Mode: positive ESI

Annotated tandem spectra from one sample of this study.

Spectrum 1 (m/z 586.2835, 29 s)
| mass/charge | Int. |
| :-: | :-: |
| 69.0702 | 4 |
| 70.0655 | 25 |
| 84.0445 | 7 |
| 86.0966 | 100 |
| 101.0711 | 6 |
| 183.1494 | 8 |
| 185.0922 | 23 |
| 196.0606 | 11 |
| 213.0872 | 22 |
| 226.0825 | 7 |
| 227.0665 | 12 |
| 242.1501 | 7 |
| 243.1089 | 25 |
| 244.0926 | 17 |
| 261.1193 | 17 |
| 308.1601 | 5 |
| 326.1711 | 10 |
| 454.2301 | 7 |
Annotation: Ion C24H40N7O10+, likely [M+H]+ of C24H39N7O10; structure open.
Possible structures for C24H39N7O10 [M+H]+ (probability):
CCC(C)C(NC(=O)C1CCCN1C(=O)C(N)CC(=O)O)C(=O)NC(CCC(N)=O)C(=O)NC(CC(N)=O)C(=O)O (in silico): 17%
not listed: 83%
Peaks:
454.2301: C20H32N5O7+ (loss of C4H8N2O3)
326.1711: C15H24N3O5+
308.1601: C15H22N3O4+
261.1193: C9H17N4O5+
244.0926: C9H14N3O5+
243.1089: C9H15N4O4+
242.1501: C11H20N3O3+
227.0665: C9H11N2O5+
226.0825: C9H12N3O4+
213.0872: C9H13N2O4+
196.0606: C9H10NO4+
185.0922: C8H13N2O3+
183.1494: C10H19N2O+
101.0711: C4H9N2O+
86.0966: C5H12N+
84.0445: C4H6NO+
70.0655: C4H8N+
69.0702: C5H9+

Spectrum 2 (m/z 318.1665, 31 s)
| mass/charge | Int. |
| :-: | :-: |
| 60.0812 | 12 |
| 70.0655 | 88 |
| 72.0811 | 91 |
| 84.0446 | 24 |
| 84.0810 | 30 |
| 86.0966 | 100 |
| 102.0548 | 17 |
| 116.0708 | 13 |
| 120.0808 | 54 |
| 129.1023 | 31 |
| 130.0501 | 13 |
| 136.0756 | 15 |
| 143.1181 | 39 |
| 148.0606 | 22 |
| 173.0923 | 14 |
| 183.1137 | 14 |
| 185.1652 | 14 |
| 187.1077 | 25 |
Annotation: Ion C13H24N3O6+, likely [M+H]+ of C13H23N3O6; structure open.
Peaks:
187.1077: C8H15N2O3+ (loss of C5H9NO3)
185.1652: C10H21N2O+ (loss of C3H3NO5)
183.1137: C9H15N2O2+ (loss of C4H9NO4)
173.0923: C7H13N2O3+ (loss of C6H11NO3)
148.0606: C5H10NO4+ (loss of C8H14N2O2)
143.1181: C7H15N2O+ (loss of C6H9NO5)
136.0756: C8H10NO+ (loss of C5H14N2O5)
130.0501: C5H8NO3+ (loss of C8H16N2O3)
129.1023: C6H13N2O+ (loss of C7H11NO5)
120.0808: C8H10N+ (loss of C5H14N2O6)
116.0708: C5H10NO2+
102.0548: C4H8NO2+
86.0966: C5H12N+
84.0810: C5H10N+
84.0446: C4H6NO+
72.0811: C4H10N+
70.0655: C4H8N+
60.0812: C3H10N+

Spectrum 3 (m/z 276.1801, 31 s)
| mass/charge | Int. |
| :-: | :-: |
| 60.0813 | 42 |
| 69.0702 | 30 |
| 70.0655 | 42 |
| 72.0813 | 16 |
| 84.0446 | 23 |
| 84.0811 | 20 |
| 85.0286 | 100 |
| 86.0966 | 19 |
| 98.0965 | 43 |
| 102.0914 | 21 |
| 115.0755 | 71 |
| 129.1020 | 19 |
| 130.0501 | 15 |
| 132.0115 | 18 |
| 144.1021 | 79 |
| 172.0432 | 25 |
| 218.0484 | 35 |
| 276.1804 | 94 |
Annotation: [M+H]+ of CAR 6:0;O, C13H25NO5 (rule-based lipid annotation). The places of the oxygens and of any double bond are not determined.
Peaks:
276.1804: precursor
144.1021: C7H14NO2+ (loss of C6H12O3)
130.0501: C5H8NO3+ (loss of C8H18O2)
115.0755: C6H11O2+ (loss of C7H15NO3)
102.0914: C5H12NO+ (loss of C8H14O4)
98.0965: C6H12N+ (loss of C7H14O5)
86.0966: C5H12N+ (loss of C8H14O5)
85.0286: C4H5O2+ (loss of C9H21NO3)
84.0811: C5H10N+ (loss of C8H16O5)
84.0446: C4H6NO+ (loss of C9H20O4)
72.0813: C4H10N+
70.0655: C4H8N+
69.0702: C5H9+
60.0813: C3H10N+

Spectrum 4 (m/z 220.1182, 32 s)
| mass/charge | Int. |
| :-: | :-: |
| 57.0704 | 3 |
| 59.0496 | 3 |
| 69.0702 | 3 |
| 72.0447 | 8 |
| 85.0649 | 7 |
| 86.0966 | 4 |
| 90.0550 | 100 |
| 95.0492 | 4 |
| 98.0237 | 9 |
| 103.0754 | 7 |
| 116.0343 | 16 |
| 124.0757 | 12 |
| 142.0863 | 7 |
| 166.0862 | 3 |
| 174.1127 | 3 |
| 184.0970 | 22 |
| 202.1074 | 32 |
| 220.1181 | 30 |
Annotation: Level 2: pantothenic acid | C9H17NO5 | [M+H]+ | O=C(O)CCNC(=O)C(O)C(C)(C)CO.
Peaks:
220.1181: precursor
202.1074: C9H16NO4+ (loss of H2O)
184.0970: C9H14NO3+ (loss of 2 H2O)
174.1127: C8H16NO3+ (loss of CH2O2)
166.0862: C9H12NO2+ (loss of 3 H2O)
142.0863: C7H12NO2+ (loss of C2H6O3)
124.0757: C7H10NO+ (loss of C2H8O4)
116.0343: C4H6NO3+ from *C(=O)NCCC(=O)O
103.0754: C5H11O2+ from *C(O)C(C)(C)CO
98.0237: C4H4NO2+ (loss of C5H14O3)
95.0492: C6H7O+ (loss of C3H11NO4)
90.0550: C3H8NO2+ (loss of C6H10O3)
86.0966: C5H12N+ (loss of C4H6O5)
85.0649: C5H9O+ (loss of C4H9NO4)
72.0447: C3H6NO+ (loss of C6H12O4)
69.0702: C5H9+ (loss of C4H9NO5)
59.0496: C3H7O+ (loss of C6H11NO4)
57.0704: C4H9+ (loss of C5H9NO5)

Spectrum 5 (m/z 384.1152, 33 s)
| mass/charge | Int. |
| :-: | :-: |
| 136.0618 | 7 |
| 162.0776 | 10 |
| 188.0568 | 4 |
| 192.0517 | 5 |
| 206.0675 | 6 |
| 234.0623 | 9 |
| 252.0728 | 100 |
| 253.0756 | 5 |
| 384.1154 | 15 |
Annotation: S-N6-succinyladenosine, C14H17N5O8, [M+H]+, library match (level 2). SMILES O=C(O)CC(Nc1ncnc2c1ncn2C1OC(CO)C(O)C1O)C(=O)O.
Peaks:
384.1154: precursor
252.0728: C9H10N5O4+ from *n1cnc2c(NC(CC(=O)O)C(=O)O)ncnc21
234.0623: C9H8N5O3+ (loss of C5H10O5)
206.0675: C8H8N5O2+ (loss of C6H10O6)
192.0517: C7H6N5O2+ (loss of C7H12O6)
188.0568: C8H6N5O+ (loss of C6H12O7)
162.0776: C7H8N5+
136.0618: C5H6N5+ protonated adenine

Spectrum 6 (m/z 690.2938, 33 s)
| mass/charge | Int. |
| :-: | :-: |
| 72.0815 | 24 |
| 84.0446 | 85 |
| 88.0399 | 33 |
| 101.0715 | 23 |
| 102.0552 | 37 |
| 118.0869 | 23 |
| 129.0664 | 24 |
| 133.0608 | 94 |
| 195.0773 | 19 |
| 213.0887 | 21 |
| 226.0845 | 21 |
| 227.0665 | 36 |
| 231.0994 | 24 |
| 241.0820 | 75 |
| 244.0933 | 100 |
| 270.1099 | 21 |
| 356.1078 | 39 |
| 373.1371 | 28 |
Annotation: Ion C27H44N7O14+, likely [M+H]+ of C27H43N7O14; structure open.
Possible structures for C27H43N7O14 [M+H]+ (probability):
CC(NC(=O)C(CCC(N)=O)NC(=O)C(CC(=O)O)NC(=O)C(CCC(=O)O)NC(=O)C(N)CCC(=O)O)C(=O)NC(C(=O)O)C(C)C (in silico): 19%
not listed: 81%
Peaks:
244.0933: C9H14N3O5+
241.0820: C10H13N2O5+
231.0994: C10H11N6O+
227.0665: C9H11N2O5+
226.0845: C10H8N7+
213.0887: C10H9N6+
195.0773: C9H11N2O3+
133.0608: C4H9N2O3+
129.0664: C5H9N2O2+
118.0869: C5H12NO2+
102.0552: C4H8NO2+
101.0715: C4H9N2O+
88.0399: C3H6NO2+
84.0446: C4H6NO+
72.0815: C4H10N+

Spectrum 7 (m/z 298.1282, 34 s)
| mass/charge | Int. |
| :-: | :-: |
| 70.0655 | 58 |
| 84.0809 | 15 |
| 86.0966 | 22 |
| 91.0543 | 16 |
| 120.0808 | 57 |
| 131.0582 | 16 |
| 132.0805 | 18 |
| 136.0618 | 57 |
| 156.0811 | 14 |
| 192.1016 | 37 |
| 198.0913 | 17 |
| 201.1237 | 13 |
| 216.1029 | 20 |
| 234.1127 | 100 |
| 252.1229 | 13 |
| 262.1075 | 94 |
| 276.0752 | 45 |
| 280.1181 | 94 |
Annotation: Ion C14H20NO6+, likely [M+H]+ of C14H19NO6; structure open.
Possible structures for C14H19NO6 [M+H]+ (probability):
O=C(O)C(Cc1ccccc1)NCC1(O)OCC(O)C1O: 25%
O=C(O)C(Cc1ccccc1)NCC(=O)C(O)C(O)CO: 9%
not listed: 66%
Peaks:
280.1181: C14H18NO5+ (loss of H2O)
262.1075: C14H16NO4+ (loss of 2 H2O)
252.1229: C13H18NO4+ (loss of CH2O2)
234.1127: C13H16NO3+ (loss of CH2O2 + H2O)
216.1029: C13H14NO2+ (loss of CH6O4)
198.0913: C13H12NO+ (loss of CH8O5)
192.1016: C11H14NO2+ (loss of C3H6O4)
156.0811: C11H10N+ (loss of C3H10O6)
132.0805: C9H10N+ (loss of C5H10O6)
120.0808: C8H10N+ (loss of C6H10O6)
91.0543: C7H7+
86.0966: C5H12N+
84.0809: C5H10N+
70.0655: C4H8N+

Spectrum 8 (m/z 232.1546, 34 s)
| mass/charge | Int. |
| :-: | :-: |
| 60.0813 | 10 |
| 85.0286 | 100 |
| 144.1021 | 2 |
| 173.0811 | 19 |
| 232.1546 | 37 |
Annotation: [M+H]+ of CAR 4:0, C11H21NO4 (rule-based lipid annotation).
Peaks:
232.1546: precursor
173.0811: C8H13O4+ (loss of C3H9N)
85.0286: C4H5O2+ (loss of C7H17NO2)
60.0813: C3H10N+ (loss of C8H12O4)

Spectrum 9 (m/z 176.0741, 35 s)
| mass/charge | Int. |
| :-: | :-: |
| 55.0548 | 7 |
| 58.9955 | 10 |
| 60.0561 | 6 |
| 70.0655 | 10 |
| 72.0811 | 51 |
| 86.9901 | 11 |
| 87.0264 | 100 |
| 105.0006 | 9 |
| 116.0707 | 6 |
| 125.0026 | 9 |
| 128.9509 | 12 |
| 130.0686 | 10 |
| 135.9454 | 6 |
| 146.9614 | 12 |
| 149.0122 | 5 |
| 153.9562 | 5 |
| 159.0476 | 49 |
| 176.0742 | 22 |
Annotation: Ion C7H14NO2S+, likely [M+H]+ of C7H13NO2S; structure open. Likely class: Carboxylic acids and derivatives.
Possible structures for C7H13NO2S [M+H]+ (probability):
5,6-dimethylthiomorpholine-3-carboxylic acid, CC1NC(C(=O)O)CSC1C: 30%
2-propan-2-yl-1,3-thiazolidine-4-carboxylic acid, CC(C)C1NC(C(=O)O)CS1: 11%
2-propyl-1,3-thiazolidine-4-carboxylic acid, CCCC1NC(C(=O)O)CS1: 9%
not listed: 50%
Peaks:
176.0742: precursor
159.0476: C7H11O2S+ (loss of NH3)
130.0686: C6H12NS+ (loss of CH2O2)
116.0707: C5H10NO2+ (loss of C2H4S)
105.0006: C3H5O2S+ (loss of C4H9N)
87.0264: C4H7S+ (loss of C3H7NO2)
86.9901: C3H3OS+ (loss of C4H11NO)
72.0811: C4H10N+ (loss of C3H4O2S)
70.0655: C4H8N+ (loss of C3H6O2S)
58.9955: C2H3S+ (loss of C5H11NO2)
55.0548: C4H7+ (loss of C3H7NO2S)

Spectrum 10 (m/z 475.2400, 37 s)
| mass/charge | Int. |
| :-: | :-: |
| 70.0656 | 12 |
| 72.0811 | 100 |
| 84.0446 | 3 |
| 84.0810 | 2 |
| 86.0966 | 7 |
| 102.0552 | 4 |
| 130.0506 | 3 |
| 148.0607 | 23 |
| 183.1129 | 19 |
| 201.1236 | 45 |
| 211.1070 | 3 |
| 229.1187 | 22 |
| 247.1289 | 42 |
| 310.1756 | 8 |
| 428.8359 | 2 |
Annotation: Ion C20H35N4O9+, likely [M+H]+ of C20H34N4O9; structure open. Likely class: Polypeptides.
Possible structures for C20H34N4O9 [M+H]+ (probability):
CC(C)C(NC(=O)C(N)CCC(=O)O)C(=O)NC(C(=O)NC(CCC(=O)O)C(=O)O)C(C)C (in silico): 20%
not listed: 80%
Peaks:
310.1756: C15H24N3O4+ (loss of C5H11NO5)
247.1289: C10H19N2O5+
229.1187: C10H17N2O4+
201.1236: C9H17N2O3+
183.1129: C9H15N2O2+
148.0607: C5H10NO4+
86.0966: C5H12N+
72.0811: C4H10N+
70.0656: C4H8N+

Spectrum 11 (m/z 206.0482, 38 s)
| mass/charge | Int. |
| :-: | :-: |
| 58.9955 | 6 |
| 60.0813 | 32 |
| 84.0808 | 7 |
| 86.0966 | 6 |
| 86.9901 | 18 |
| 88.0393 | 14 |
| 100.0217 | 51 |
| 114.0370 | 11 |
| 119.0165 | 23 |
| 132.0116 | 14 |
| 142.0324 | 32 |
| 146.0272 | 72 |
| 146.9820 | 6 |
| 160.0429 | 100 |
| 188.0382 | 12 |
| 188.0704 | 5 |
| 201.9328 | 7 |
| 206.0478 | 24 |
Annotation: Ion C7H12NO4S+, likely [M+H]+ of C7H11NO4S; structure open.
Peaks:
206.0478: precursor
188.0382: C7H10NO3S+ (loss of H2O)
160.0429: C6H10NO2S+ (loss of CH2O2)
146.0272: C5H8NO2S+ (loss of C2H4O2)
142.0324: C6H8NOS+ (loss of CH2O2 + H2O)
132.0116: C4H6NO2S+ (loss of C3H6O2)
119.0165: C4H7O2S+ (loss of C3H5NO2)
114.0370: C5H8NS+ (loss of C2H4O4)
100.0217: C4H6NS+ (loss of C3H6O4)
88.0393: C3H6NO2+ (loss of C4H6O2S)
86.9901: C3H3OS+ (loss of C4H9NO3)
86.0966: C5H12N+ (loss of C2O4S)
84.0808: C5H10N+ (loss of C2H2O4S)
60.0813: C3H10N+ (loss of C4H2O4S)
58.9955: C2H3S+ (loss of C5H9NO4)

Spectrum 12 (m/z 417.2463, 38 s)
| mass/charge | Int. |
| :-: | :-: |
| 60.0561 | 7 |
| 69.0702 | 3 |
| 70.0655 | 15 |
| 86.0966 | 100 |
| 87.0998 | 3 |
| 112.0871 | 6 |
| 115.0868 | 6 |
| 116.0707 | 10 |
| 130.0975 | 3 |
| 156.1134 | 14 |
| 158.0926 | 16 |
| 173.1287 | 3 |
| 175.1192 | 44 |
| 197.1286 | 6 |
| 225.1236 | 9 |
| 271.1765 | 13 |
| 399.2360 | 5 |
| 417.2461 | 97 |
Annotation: Ion C17H33N6O6+, likely [M+H]+ of C17H32N6O6; structure open.
Peaks:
417.2461: precursor
399.2360: C17H31N6O5+ (loss of H2O)
271.1765: C12H23N4O3+ (loss of C5H10N2O3)
225.1236: C11H17N2O3+ (loss of C6H16N4O3)
197.1286: C10H17N2O2+
175.1192: C6H15N4O2+
158.0926: C6H12N3O2+
156.1134: C7H14N3O+
116.0707: C5H10NO2+
115.0868: C5H11N2O+
112.0871: C5H10N3+
86.0966: C5H12N+
70.0655: C4H8N+

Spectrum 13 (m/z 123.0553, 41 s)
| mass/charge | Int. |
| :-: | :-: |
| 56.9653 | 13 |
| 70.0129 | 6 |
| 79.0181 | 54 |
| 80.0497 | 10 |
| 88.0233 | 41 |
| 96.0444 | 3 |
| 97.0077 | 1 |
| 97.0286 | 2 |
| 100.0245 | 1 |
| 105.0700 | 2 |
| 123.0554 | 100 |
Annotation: Ion C6H7N2O+, likely [M+H]+ of C6H6N2O; structure open.
Possible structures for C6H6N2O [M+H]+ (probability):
Nicotinamide, NC(=O)c1cccnc1: 42%
not listed: 58%
Peaks:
123.0554: precursor
96.0444: C5H6NO+ (loss of HCN)
80.0497: C5H6N+ (loss of HNCO)
79.0181: C5H3O+ (loss of CH4N2)

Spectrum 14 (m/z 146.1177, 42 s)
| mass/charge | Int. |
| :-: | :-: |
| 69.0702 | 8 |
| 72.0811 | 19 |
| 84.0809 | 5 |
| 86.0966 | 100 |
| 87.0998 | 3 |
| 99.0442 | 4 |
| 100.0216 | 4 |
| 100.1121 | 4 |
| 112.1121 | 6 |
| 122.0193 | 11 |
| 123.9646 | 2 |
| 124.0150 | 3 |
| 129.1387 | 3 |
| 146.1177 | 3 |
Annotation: Ion formula C7H16NO2+; adduct and structure open.
Peaks:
146.1177: precursor
86.0966: C5H12N+ (loss of C2H4O2)
84.0809: C5H10N+ (loss of C2H6O2)
72.0811: C4H10N+ (loss of C3H6O2)
69.0702: C5H9+ (loss of C2H7NO2)

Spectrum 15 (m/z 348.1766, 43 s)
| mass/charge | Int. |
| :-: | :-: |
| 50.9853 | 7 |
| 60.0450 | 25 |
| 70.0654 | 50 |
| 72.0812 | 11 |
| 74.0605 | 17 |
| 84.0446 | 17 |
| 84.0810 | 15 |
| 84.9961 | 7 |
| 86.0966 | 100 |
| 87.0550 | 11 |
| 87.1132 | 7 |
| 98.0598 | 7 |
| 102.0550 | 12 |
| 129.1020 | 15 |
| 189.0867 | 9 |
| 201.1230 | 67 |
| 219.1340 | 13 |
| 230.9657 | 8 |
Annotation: Ion C14H26N3O7+, likely [M+H]+ of C14H25N3O7; structure open.
Peaks:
219.1340: C9H19N2O4+ (loss of C5H7NO3)
201.1230: C9H17N2O3+ (loss of C5H9NO4)
189.0867: C7H13N2O4+ (loss of C7H13NO3)
129.1020: C6H13N2O+
102.0550: C4H8NO2+
98.0598: C5H8NO+
87.0550: C3H7N2O+
86.0966: C5H12N+
84.0810: C5H10N+
84.0446: C4H6NO+
74.0605: C3H8NO+
72.0812: C4H10N+
70.0654: C4H8N+
60.0450: C2H6NO+

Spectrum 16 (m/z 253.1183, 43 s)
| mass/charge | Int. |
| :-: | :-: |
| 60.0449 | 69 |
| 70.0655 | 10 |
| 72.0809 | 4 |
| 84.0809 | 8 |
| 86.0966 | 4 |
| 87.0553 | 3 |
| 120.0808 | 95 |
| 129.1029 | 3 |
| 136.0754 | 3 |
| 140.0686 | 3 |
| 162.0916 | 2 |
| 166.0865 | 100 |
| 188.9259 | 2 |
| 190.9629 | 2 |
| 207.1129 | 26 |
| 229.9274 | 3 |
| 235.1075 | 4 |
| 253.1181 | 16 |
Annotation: Level 2: Ser-phe | C12H16N2O4 | [M+H]+ | NC(CO)C(=O)NC(Cc1ccccc1)C(=O)O.
Peaks:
253.1181: precursor
235.1075: C12H15N2O3+ (loss of H2O)
207.1129: C11H15N2O2+ (loss of CH2O2)
166.0865: C9H12NO2+ from *NC(Cc1ccccc1)C(=O)O
162.0916: C10H12NO+ (loss of C2H5NO3)
136.0754: C8H10NO+ (loss of C4H7NO3)
129.1029: C6H13N2O+ (loss of C6H4O3)
120.0808: C8H10N+ phenylalanine immonium
87.0553: C3H7N2O+ (loss of C9H10O3)
86.0966: C5H12N+ (loss of C7H5NO4)
84.0809: C5H10N+ (loss of C7H7NO4)
72.0809: C4H10N+ (loss of C8H7NO4)
70.0655: C4H8N+ (loss of C8H9NO4)
60.0449: C2H6NO+ (loss of C10H11NO3)

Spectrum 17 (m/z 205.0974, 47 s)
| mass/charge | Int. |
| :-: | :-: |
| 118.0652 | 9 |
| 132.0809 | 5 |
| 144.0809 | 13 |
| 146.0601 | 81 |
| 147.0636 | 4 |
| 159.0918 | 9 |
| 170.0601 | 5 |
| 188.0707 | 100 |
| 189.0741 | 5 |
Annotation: Putatively Tryptophan (C11H12N2O2, [M+H]+): NC(Cc1c[nH]c2ccccc12)C(=O)O The spectrum does not separate it from O=C(O)CNCc1c[nH]c2ccccc12.
Peaks:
188.0707: C11H10NO2+ (loss of NH3)
170.0601: C11H8NO+ (loss of H2O + NH3)
159.0918: C10H11N2+ (loss of CH2O2)
146.0601: C9H8NO+ (loss of C2H5NO)
144.0809: C10H10N+ (loss of CH3NO2)
132.0809: C9H10N+ (loss of C2H3NO2)
118.0652: C8H8N+ (loss of C3H5NO2)

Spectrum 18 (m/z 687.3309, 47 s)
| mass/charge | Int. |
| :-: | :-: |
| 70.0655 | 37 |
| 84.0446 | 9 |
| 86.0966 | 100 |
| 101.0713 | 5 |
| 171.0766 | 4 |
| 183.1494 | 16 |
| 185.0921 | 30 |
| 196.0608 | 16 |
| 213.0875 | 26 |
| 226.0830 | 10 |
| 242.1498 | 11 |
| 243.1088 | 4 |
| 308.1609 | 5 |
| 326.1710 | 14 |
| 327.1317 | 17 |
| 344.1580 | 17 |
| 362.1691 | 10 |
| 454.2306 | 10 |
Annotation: Ion C28H47N8O12+, likely [M+H]+ of C28H46N8O12; structure open.
Possible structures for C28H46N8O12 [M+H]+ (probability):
CCC(C)C(NC(=O)C1CCCN1C(=O)C(N)CC(=O)O)C(=O)NC(CCC(N)=O)C(=O)NC(CC(N)=O)C(=O)NC(C(=O)O)C(C)O (in silico): 16%
not listed: 84%
Peaks:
326.1710: C15H24N3O5+
243.1088: C9H15N4O4+
242.1498: C11H20N3O3+
213.0875: C9H13N2O4+
196.0608: C9H10NO4+
185.0921: C8H13N2O3+
183.1494: C10H19N2O+
101.0713: C4H9N2O+
86.0966: C5H12N+
84.0446: C4H6NO+
70.0655: C4H8N+

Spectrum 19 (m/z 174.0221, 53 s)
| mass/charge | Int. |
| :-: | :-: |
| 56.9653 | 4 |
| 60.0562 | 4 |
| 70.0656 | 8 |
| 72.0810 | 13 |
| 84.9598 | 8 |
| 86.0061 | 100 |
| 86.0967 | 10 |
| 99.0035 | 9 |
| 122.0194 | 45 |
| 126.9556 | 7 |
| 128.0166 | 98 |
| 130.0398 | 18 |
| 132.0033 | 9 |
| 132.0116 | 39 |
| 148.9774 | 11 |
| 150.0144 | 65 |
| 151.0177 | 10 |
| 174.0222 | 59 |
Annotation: Ion formula C6H8NO3S+; adduct and structure open.
Possible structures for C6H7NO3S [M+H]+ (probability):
7-oxo-4-thia-1-azabicyclo[3.2.0]heptane-2-carboxylic acid, O=C(O)C1CSC2CC(=O)N21: 17%
CC(=O)C1=NC(C(=O)O)CS1 (in silico): 16%
7-oxo-4-thia-1-azabicyclo[3.2.0]heptane-3-carboxylic acid, O=C(O)C1CN2C(=O)CC2S1: 4%
not listed: 63%
Peaks:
174.0222: precursor
132.0116: C4H6NO2S+ (loss of C2H2O)
128.0166: C5H6NOS+ (loss of CH2O2)
86.0061: C3H4NS+ (loss of C3H4O3)
70.0656: C4H8N+ (loss of C2O3S)

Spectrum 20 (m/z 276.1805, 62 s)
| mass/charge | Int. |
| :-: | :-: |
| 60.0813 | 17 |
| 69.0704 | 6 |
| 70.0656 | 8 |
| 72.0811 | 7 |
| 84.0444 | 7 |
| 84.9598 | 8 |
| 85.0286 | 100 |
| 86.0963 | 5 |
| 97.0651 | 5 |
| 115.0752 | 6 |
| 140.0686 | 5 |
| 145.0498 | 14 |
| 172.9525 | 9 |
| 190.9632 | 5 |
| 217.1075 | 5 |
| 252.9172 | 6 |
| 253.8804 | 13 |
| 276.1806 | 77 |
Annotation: [M+H]+ of CAR 6:0;O, C13H25NO5 (rule-based lipid annotation).
Peaks:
276.1806: precursor
217.1075: C10H17O5+ (loss of C3H9N)
145.0498: C6H9O4+ (loss of C7H17NO)
115.0752: C6H11O2+ (loss of C7H15NO3)
97.0651: C6H9O+ (loss of C7H17NO4)
86.0963: C5H12N+ (loss of C8H14O5)
85.0286: C4H5O2+ (loss of C9H21NO3)
84.0444: C4H6NO+ (loss of C9H20O4)
72.0811: C4H10N+
70.0656: C4H8N+
69.0704: C5H9+
60.0813: C3H10N+
